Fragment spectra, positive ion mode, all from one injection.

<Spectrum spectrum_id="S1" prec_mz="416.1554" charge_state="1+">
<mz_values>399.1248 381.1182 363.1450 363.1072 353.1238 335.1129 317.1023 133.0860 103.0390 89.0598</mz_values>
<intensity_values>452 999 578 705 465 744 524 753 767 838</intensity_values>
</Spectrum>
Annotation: Ion C18H26NO10+, likely [M+NH4]+ of C18H22O10; structure open. Confidence 0.97. RT = 3.6 min.
Peaks: 89.0598 C4H9O2+; 103.0390 C4H7O3+; 133.0860 C6H13O3+; 317.1023 C17H17O6+ (CH9NO4 lost); 335.1129 C17H19O7+ (CH7NO3 lost); 353.1238 C17H21O8+ (CH5NO2 lost); 363.1072 C18H19O8+ (2 H2O + NH3 lost); 381.1182 C18H21O9+ (H2O + NH3 lost)

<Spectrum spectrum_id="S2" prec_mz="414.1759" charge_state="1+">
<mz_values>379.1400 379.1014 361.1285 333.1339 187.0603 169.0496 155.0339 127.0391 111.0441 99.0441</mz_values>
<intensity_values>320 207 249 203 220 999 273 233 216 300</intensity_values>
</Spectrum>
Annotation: Ion C19H28NO9+, likely [M+NH4]+ of C19H24O9; structure open. Confidence 1.00. RT = 3.6 min.
Peaks: 99.0441 C5H7O2+; 111.0441 C6H7O2+; 127.0391 C6H7O3+; 155.0339 C7H7O4+; 169.0496 C8H9O4+; 187.0603 C8H11O5+; 333.1339 C18H21O6+ (CH7NO3 lost); 361.1285 C19H21O7+ (2 H2O + NH3 lost); 379.1400 C19H23O8+ (H2O + NH3 lost)

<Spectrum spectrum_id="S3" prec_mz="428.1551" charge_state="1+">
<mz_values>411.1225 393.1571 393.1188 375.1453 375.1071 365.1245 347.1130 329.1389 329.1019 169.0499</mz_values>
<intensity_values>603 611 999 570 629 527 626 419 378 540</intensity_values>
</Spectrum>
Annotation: Ion C19H26NO10+, likely [M+NH4]+ of C19H22O10; structure open. Confidence 0.96. RT = 3.6 min.
Peaks: 169.0499 C8H9O4+; 329.1019 C18H17O6+ (CH9NO4 lost); 347.1130 C18H19O7+ (CH7NO3 lost); 365.1245 C18H21O8+ (CH5NO2 lost); 375.1071 C19H19O8+ (2 H2O + NH3 lost); 393.1188 C19H21O9+ (H2O + NH3 lost)

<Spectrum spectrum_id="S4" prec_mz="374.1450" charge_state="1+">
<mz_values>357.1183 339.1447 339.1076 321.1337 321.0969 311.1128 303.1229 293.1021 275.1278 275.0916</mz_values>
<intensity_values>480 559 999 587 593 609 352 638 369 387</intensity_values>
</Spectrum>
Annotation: Ion C16H24NO9+, likely [M+NH4]+ of C16H20O9; structure open. Confidence 0.98. RT = 3.7 min.
Peaks: 275.0916 C15H15O5+ (CH9NO4 lost); 293.1021 C15H17O6+ (CH7NO3 lost); 311.1128 C15H19O7+ (CH5NO2 lost); 321.0969 C16H17O7+ (2 H2O + NH3 lost); 339.1076 C16H19O8+ (H2O + NH3 lost); 357.1183 C16H21O9+ (NH3 lost)

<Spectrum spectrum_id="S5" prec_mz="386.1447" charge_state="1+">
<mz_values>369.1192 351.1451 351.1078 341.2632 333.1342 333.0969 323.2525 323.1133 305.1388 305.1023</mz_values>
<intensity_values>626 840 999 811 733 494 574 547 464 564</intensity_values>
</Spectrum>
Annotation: Ion formula C17H24NO9+; adduct and structure open. Confidence 0.95. RT = 3.7 min.
Peaks: 305.1023 C16H17O6+ (CH7NO3 lost); 323.1133 C16H19O7+ (CH5NO2 lost); 333.0969 C17H17O7+ (2 H2O + NH3 lost); 351.1078 C17H19O8+ (H2O + NH3 lost); 369.1192 C17H21O9+ (NH3 lost)

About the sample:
Source given for the study: environmental samples
MS platform: Q Exactive
Study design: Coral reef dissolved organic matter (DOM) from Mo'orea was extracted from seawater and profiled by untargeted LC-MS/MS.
Setting: coral reef, Mo'orea
Method: Q Exactive LC-MS/MS, PPL extract
Material: seawater DOM (PPL extract)
Dataset: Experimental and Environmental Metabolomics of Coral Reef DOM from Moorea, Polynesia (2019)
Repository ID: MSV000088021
